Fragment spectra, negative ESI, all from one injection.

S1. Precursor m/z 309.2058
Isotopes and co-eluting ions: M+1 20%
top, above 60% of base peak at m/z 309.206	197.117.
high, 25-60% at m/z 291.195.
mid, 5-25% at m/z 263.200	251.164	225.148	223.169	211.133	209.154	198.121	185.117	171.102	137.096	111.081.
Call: Assigned ions: 291.195 C18H27O3-, 251.164 C15H23O3-, 209.154 C13H21O2-, 197.117 C11H17O3-, 171.102 C9H15O3-, 111.081 C7H11O-. The ion is C18H29O4-. (p = 1.00). Observed at 4.2 min. CE 30.

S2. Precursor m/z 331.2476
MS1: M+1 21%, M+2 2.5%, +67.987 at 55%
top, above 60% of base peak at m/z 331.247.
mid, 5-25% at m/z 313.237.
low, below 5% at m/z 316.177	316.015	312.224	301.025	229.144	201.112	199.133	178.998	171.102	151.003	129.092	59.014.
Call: Fragments: 313.237 C18H33O4-, 199.133 C11H19O3-. Likely formula C18H36O5 ([M-H]-, ion C18H35O5-). Class: Fatty Acyls. (p = 0.98). Observed at 4.1 min. CE 30.

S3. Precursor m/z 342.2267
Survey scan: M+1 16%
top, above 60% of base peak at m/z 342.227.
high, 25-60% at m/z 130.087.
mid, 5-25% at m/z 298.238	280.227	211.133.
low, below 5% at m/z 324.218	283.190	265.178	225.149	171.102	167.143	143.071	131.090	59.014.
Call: Assigned ions: 211.133 C12H19O3-, 130.087 C6H12NO2-. Likely formula C18H33NO5 ([M-H]-, ion C18H32NO5-). Class: Carboxylic acids and derivatives. (p = 0.99). Observed at 4.1 min. CE 30.
Ranked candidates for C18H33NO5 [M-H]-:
- CC(C)CC(NC(=O)CCCCCCCCCCC(=O)O)C(=O)O (in silico) 0.06
- CCC(C)C(NC(=O)CCCCCCCCCCC(=O)O)C(=O)O (in silico) 0.04
- not listed 0.90

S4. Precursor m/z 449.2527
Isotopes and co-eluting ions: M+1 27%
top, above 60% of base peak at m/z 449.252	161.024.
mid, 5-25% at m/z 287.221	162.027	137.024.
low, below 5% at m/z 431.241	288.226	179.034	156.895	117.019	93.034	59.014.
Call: Fragment formulas: 431.241 C25H35O6-, 287.221 C16H31O4-, 161.024 C9H5O3-, 137.024 C7H5O3-. Likely formula C25H38O7 ([M-H]-, ion C25H37O7-). Class: Cinnamic acids and derivatives. (p = 0.97). Observed at 4.2 min. CE 30.

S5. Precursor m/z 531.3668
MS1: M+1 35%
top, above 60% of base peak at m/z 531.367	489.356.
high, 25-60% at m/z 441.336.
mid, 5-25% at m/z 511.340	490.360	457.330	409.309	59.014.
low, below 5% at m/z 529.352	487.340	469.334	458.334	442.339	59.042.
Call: The ion is C32H51O6-. (p = 0.99). Observed at 4.1 min. CE 30.

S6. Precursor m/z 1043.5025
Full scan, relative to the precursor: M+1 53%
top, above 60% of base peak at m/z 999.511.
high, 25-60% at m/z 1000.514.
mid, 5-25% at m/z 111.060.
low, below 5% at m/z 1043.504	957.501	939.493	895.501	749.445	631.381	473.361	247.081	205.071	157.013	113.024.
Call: Likely formula C51H80O22 ([M-H]-, ion C51H79O22-). Class: Prenol lipids. (p = 0.99). Observed at 4.1 min. CE 30.

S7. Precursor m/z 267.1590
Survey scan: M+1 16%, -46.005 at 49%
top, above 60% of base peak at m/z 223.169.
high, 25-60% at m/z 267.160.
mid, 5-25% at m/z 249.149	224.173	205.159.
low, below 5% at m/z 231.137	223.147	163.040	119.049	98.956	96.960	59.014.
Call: Peaks explained: 249.149 C15H21O3-, 223.169 C14H23O2-, 205.159 C14H21O-. The ion is C15H23O4-. (p = 1.00). Observed at 4.2 min. CE 30.

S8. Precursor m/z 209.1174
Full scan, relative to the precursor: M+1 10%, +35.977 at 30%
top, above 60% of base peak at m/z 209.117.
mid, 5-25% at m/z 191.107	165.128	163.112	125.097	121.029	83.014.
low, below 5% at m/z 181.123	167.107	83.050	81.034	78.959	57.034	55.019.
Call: Assigned ions: 191.107 C12H15O2-, 165.128 C11H17O-, 163.112 C11H15O-, 125.097 C8H13O-, 121.029 C7H5O2-, 83.014 C4H3O2-. The ion is C12H17O3-. (p = 1.00). Observed at 4.2 min. CE 30.

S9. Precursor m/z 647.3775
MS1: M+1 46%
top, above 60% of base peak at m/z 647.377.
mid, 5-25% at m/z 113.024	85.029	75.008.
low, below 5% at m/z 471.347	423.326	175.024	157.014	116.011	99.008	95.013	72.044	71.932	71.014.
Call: Level 3: C36H56O10 | [M-H]- | Olean-12-en-28-oic acid, 3-(beta-D-glucopyranuronosyloxy)-23-hydroxy-, (3beta,5xi,9xi,18xi)- or isomer | CC1(C)CCC2(C(=O)O)CCC3(C)C(=CCC4C5(C)CCC(OC6OC(C(=O)O)C(O)C(O)C6O)C(C)(CO)C5CCC43C)C2C1. Belongs to Lipids and lipid-like molecules > Prenol lipids. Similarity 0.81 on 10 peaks. Observed at 4.2 min. CE 30.

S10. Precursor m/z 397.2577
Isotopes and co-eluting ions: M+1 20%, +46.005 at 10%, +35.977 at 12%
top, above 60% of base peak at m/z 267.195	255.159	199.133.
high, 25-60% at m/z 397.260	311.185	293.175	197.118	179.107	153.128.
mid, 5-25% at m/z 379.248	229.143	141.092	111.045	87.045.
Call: Peaks explained: 311.185 C17H27O5-, 267.195 C16H27O3-, 255.159 C14H23O4-, 199.133 C11H19O3-, 179.107 C11H15O2-, 153.128 C10H17O-. Likely formula C22H38O6 ([M-H]-, ion C22H37O6-). (p = 0.96). Observed at 4.3 min. CE 30.

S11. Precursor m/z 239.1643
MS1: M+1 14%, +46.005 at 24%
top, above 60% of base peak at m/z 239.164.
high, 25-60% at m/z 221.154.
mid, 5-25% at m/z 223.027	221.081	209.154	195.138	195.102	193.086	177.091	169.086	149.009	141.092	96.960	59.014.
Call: Peaks explained: 221.154 C14H21O2-, 209.154 C13H21O2-, 195.138 C12H19O2-, 195.102 C11H15O3-, 177.091 C11H13O2-, 169.086 C9H13O3-. The ion is C14H23O3-. (p = 0.99). Observed at 4.1 min. CE 30.

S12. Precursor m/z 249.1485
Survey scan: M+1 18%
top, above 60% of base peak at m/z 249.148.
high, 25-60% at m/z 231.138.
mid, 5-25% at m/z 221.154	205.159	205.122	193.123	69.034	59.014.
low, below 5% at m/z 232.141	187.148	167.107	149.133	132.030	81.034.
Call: Main product ions: 231.138 C15H19O2-, 221.154 C14H21O2-, 69.034 C4H5O-. The ion is C15H21O3-. Class: Fatty Acyls. (p = 1.00). Observed at 4.1 min. CE 30.

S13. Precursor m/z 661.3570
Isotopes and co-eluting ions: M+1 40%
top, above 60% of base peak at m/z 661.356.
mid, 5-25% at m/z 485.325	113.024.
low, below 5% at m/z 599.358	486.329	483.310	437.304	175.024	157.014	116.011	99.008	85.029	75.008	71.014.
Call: Main product ions: 485.325 C30H45O5-, 437.304 C29H41O3-, 157.014 C6H5O5-, 113.024 C5H5O3-, 85.029 C4H5O2-, 75.008 C2H3O3-. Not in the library, but it fragments like Olean-12-en-28-oic acid, 3-(beta-D-glucopyranuronosyloxy)-23-hydroxy-, (3beta,5xi,9xi,18xi)- (CC1(C)CCC2(C(=O)O)CCC3(C)C(=CCC4C5(C)CCC(OC6OC(C(=O)O)C(O)C(O)C6O)C(C)(CO)C5CCC43C)C2C1) offset by +13.9793 = +O -H2. (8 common, 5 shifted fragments) Likely C36H54O11, observed as [M-H]-. Reads as CH2 oxidized to a carbonyl. The scaffold is a hypothesis. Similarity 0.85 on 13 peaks. Observed at 4.3 min. CE 30.

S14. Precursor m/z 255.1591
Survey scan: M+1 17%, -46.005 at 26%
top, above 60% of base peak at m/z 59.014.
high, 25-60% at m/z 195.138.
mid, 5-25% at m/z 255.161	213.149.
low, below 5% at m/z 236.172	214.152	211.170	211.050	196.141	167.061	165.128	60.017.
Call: Fragments: 213.149 C12H21O3-, 195.138 C12H19O2-, 59.014 C2H3O2-. The ion is C14H23O4-. (p = 1.00). Observed at 4.2 min. CE 30.

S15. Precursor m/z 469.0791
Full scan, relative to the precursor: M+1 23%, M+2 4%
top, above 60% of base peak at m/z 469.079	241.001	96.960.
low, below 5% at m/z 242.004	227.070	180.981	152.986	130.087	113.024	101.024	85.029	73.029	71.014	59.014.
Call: Fragments: 241.001 C6H9O8S-, 96.960 HO4S-. Likely formula C20H22O11S ([M-H]-, ion C20H21O11S-). (p = 0.97). Observed at 4.2 min. CE 30.

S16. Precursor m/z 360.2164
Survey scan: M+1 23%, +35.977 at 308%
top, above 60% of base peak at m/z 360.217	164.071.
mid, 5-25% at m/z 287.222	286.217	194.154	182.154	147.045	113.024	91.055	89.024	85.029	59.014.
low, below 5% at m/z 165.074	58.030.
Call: Fragments: 164.071 C9H10NO2-, 147.045 C9H7O2-, 91.055 C7H7-. Likely formula C21H31NO4 ([M-H]-, ion C21H30NO4-). Class: Carboxylic acids and derivatives. (p = 0.97). Observed at 4.1 min. CE 30.

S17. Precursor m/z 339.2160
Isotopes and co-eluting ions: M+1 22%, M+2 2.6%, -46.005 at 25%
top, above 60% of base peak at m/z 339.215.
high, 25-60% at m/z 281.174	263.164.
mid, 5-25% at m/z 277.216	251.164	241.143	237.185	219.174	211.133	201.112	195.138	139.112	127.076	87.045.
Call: Assigned ions: 281.174 C16H25O4-, 263.164 C16H23O3-. The ion is C19H31O5-. (p = 1.00). Observed at 4.2 min. CE 30.

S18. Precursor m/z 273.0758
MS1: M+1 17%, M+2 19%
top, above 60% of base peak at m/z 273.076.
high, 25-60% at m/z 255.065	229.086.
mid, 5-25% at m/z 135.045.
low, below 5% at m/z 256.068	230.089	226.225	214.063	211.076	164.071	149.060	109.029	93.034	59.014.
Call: Fragment formulas: 255.065 C15H11O4-, 229.086 C14H13O3-, 135.045 C8H7O2-, 93.034 C6H5O-, 59.014 C2H3O2-. Likely formula C15H14O5 ([M-H]-, ion C15H13O5-). (p = 0.98). Observed at 4.0 min. CE 30.

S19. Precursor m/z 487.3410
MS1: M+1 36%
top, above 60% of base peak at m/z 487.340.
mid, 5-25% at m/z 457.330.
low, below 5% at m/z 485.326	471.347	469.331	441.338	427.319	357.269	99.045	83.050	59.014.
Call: Main product ions: 469.331 C30H45O4-, 457.330 C29H45O4-, 59.014 C2H3O2-. The ion is C30H47O5-. Class: Prenol lipids. May be an in-source fragment. (p = 0.99). Observed at 4.1 min. CE 30.

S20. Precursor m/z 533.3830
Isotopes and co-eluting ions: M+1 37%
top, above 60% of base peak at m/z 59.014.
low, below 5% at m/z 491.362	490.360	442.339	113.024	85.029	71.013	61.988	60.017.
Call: The ion is C32H53O6-. (p = 0.99). Observed at 4.2 min. CE 30.

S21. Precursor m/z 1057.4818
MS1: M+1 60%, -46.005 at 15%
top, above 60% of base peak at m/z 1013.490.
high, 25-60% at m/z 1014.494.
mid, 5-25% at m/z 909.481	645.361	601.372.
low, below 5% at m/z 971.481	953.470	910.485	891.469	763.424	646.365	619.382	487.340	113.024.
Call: Fragment formulas: 1013.490 C50H77O21-, 909.481 C47H73O17-, 645.361 C36H53O10-. The ion is C51H77O23-. (p = 0.98). Observed at 4.2 min. CE 30.

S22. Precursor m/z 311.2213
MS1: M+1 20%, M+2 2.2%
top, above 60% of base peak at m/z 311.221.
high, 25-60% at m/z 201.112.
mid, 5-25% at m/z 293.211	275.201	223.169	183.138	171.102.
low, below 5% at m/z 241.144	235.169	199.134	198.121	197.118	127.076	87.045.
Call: Peaks explained: 293.211 C18H29O3-, 275.201 C18H27O2-, 223.169 C14H23O2-, 201.112 C10H17O4-, 183.138 C11H19O2-, 171.102 C9H15O3-. The ion is C18H31O4-. Class: Fatty Acyls. (p = 1.00). Observed at 4.2 min. CE 30.

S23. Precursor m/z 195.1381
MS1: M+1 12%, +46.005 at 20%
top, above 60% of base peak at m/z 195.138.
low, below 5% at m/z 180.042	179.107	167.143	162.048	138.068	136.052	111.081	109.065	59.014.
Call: Fragment formulas: 179.107 C11H15O2-, 167.143 C11H19O-, 111.081 C7H11O-, 109.065 C7H9O-, 59.014 C2H3O2-. The ion is C12H19O2-. (p = 0.99). Observed at 4.1 min. CE 30.

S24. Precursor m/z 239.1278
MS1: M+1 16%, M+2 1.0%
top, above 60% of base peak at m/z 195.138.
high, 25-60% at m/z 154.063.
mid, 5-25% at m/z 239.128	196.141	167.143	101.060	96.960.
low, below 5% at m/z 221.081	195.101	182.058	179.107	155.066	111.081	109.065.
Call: Fragments: 195.138 C12H19O2-, 167.143 C11H19O-. The ion is C13H19O4-. (p = 0.99). Observed at 4.1 min. CE 30.

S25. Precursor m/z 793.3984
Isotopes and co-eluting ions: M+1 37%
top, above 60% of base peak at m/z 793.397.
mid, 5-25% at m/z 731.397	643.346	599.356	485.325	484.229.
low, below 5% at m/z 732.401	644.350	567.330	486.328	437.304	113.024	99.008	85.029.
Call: Peaks explained: 731.397 C40H59O12-, 643.346 C36H51O10-, 599.356 C35H51O8-, 485.325 C30H45O5-, 113.024 C5H5O3-, 99.008 C4H3O3-. Likely formula C41H62O15 ([M-H]-, ion C41H61O15-). (p = 0.99). Observed at 4.1 min. CE 30.

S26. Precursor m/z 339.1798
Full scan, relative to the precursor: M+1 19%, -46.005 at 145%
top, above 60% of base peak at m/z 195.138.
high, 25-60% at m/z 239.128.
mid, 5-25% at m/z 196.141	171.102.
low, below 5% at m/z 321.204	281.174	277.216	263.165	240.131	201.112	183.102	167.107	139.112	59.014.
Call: Assigned ions: 239.128 C13H19O4-, 195.138 C12H19O2-. The ion is C18H27O6-. (p = 0.99). Observed at 4.2 min. CE 30.

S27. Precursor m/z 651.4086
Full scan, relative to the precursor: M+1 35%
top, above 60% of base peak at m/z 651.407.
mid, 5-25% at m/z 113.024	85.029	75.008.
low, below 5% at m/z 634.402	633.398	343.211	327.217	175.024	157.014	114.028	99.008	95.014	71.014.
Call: Assigned ions: 113.024 C5H5O3-, 85.029 C4H5O2-, 75.008 C2H3O3-. Likely formula C36H60O10 ([M-H]-, ion C36H59O10-). (p = 0.86). Observed at 4.1 min. CE 30.

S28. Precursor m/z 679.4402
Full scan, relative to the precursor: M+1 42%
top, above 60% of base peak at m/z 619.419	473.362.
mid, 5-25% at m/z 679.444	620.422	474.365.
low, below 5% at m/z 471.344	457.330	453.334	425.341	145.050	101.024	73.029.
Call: Fragments: 619.419 C36H59O8-, 473.362 C30H49O4-. Likely formula C36H60O8 ([M+CH3COO]-, ion C38H63O10-). (p = 0.97). Observed at 4.1 min. CE 30.
Ranked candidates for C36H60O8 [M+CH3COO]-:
- CC1OC(OC2CC(C)(CO)CC3C4=CCC5C6(C)CCC(O)C(C)(CO)C6CCC5(C)C4(C)CCC23C)C(O)C(O)C1O 0.12
- not listed 0.88

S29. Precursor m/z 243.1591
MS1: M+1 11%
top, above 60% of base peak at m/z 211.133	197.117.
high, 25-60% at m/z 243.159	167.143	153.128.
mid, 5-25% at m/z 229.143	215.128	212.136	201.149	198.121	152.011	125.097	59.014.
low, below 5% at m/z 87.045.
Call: Assigned ions: 211.133 C12H19O3-, 197.117 C11H17O3-, 153.128 C10H17O-. The ion is C13H23O4-. (p = 1.00). Observed at 4.2 min. CE 30.

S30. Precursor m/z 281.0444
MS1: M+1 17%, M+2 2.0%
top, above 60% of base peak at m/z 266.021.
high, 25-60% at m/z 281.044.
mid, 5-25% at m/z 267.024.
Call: Likely formula C16H10O5 ([M-H]-, ion C16H9O5-). (p = 0.99). Observed at 4.1 min. CE 30.
Ranked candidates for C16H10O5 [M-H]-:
- 9-O-Methylcoumestrol, COc1ccc2c(c1)oc1c3ccc(O)cc3oc(=O)c21 0.18
- not listed 0.82

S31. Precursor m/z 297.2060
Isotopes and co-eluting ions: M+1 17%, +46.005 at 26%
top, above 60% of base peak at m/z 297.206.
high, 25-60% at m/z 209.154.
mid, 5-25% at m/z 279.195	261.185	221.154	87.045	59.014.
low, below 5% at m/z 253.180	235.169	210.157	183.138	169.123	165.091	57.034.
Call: Peaks explained: 279.195 C17H27O3-, 209.154 C13H21O2-, 87.045 C4H7O2-. The ion is C17H29O4-. (p = 1.00). Observed at 4.0 min. CE 30.

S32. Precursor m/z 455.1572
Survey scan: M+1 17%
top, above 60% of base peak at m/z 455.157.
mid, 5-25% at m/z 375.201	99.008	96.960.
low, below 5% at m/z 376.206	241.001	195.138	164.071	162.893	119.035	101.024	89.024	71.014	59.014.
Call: Fragments: 375.201 C18H31O8-, 99.008 C4H3O3-, 96.960 HO4S-, 59.014 C2H3O2-. Likely formula C18H32O11S ([M-H]-, ion C18H31O11S-). Class: Fatty Acyls. (p = 0.99). Observed at 4.2 min. CE 30.

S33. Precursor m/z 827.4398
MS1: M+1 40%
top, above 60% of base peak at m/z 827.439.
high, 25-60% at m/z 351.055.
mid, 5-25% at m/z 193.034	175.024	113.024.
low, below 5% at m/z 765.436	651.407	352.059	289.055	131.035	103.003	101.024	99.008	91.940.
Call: Fragments: 651.407 C36H59O10-, 351.055 C12H15O12-, 193.034 C6H9O7-, 175.024 C6H7O6-, 113.024 C5H5O3-, 99.008 C4H3O3-. Likely formula C42H68O16 ([M-H]-, ion C42H67O16-). (p = 0.92). Observed at 4.1 min. CE 30.

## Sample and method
Organism: Medicago sativa (alfalfa silage)
MS platform: Thermo Orbitrap Exploris 120
Treatment: no inoculation (water spray control)
Material: alfalfa silage
Method: negative mode
Sample metadata: sample source: CK Silage; factor: No inoculation; chromatography: Reversed phase; Phenomenex Kinetex HILIC (50 x 2.1 mm, 2.6 μm)
Title: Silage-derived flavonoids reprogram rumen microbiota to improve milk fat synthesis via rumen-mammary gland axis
